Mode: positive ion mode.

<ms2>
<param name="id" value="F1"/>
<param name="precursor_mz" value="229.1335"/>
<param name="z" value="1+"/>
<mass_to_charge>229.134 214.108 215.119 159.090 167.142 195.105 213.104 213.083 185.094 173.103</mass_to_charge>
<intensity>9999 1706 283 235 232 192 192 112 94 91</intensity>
<assignment>"C14H17N2O+ (precursor)" "" "C13H15N2O+ loss of CH2" "C10H11N2+ loss of C4H6O" "" "" "C13H13N2O+ loss of CH4" "" "C13H13O+ loss of CH4N2" ""</assignment>
</ms2>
Likely formula C14H16N2O ([M+H]+, ion C14H17N2O+). Elutes at 4.1 min.
Candidates for C14H16N2O [M+H]+, with the chance of each: 0.18 7-methoxy-1,2,3,4-tetrahydroacridin-9-amine, COc1ccc2nc3c(c(N)c2c1)CCCC3; 0.82 other

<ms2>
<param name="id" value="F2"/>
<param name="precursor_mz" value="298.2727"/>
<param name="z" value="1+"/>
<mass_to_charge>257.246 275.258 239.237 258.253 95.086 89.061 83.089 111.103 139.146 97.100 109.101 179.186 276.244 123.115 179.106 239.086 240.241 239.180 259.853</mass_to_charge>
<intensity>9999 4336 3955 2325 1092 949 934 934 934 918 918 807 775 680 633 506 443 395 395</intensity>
<assignment>"C16H33O2+ loss of C2H3N" "" "C16H31O+ loss of C2H5NO" "" "C7H11+" "" "" "" "C10H19+" "C7H13+" "C8H13+" "" "" "C9H15+" "" "" "" "" ""</assignment>
</ms2>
Ion formula C18H36NO2+; adduct and structure open. Elutes at 7.6 min.

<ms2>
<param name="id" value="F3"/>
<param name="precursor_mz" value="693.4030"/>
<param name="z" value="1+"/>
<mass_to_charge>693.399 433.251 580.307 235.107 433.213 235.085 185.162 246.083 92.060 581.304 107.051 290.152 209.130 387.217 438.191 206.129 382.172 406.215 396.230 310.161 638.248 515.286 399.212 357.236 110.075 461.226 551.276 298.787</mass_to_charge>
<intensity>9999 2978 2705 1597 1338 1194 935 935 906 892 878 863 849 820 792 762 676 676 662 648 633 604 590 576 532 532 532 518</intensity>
<assignment>"C40H50FN8O2+ (precursor)" "" "C35H39FN5O2+" "" "" "" "" "" "" "" "C4H8FO2+" "" "" "" "" "" "C25H21FN3+" "" "" "" "" "" "" "" "" "" "C34H36FN4O2+" ""</assignment>
</ms2>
Ion C40H50FN8O2+; neutral C40H49FN8O2, RDBE 20; structure open. Elutes at 3.6 min.

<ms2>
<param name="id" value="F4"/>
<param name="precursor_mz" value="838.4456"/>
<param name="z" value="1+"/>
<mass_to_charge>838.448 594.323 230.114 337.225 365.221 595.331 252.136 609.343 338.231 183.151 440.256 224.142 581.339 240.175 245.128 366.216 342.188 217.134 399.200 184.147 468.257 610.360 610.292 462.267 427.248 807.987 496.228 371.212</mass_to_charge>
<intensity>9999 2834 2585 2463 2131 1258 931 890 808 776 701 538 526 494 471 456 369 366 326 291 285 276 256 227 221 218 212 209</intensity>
<assignment>"C41H60N9O10+ (precursor)" "" "" "" "" "" "" "" "" "" "" "C16H18N+" "" "" "" "" "" "C13H17N2O+" "" "" "" "" "" "" "" "" "" ""</assignment>
</ms2>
Likely formula C41H59N9O10 ([M+H]+, ion C41H60N9O10+). Class: Peptidomimetics. Elutes at 3.0 min.
Candidates for C41H59N9O10 [M+H]+, with the chance of each: 0.52 CCC(C)C(NC(=O)C1CCCN1C(=O)CNC(=O)C1CCCN1C(=O)C(Cc1ccccc1)NC(=O)C1CCCN1)C(=O)N1CCCC1C(=O)NC(CC(N)=O)C(=O)O; 0.05 CC(C)CC(NC(=O)C1CCCN1C(=O)CNC(=O)C1CCCN1C(=O)C(Cc1ccccc1)NC(=O)C1CCCN1)C(=O)N1CCCC1C(=O)NC(CC(N)=O)C(=O)O (in silico); 0.43 other

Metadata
Species: Staphylococcus aureus
MS platform: maXis
Preparation in this study: Extraction with 50/50 ethyl acetate/methanol, cleanup on Oasis HLB SPE cartridges (30 mg), LC-MS/MS on a maXis instrument.
Study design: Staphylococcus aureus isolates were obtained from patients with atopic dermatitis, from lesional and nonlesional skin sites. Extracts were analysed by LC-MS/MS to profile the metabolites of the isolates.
Sample metadata: clinical group: atopic dermatitis; extract: ethyl acetate/methanol 50/50, SPE Oasis HLB; material: bacterial isolate extract
Dataset: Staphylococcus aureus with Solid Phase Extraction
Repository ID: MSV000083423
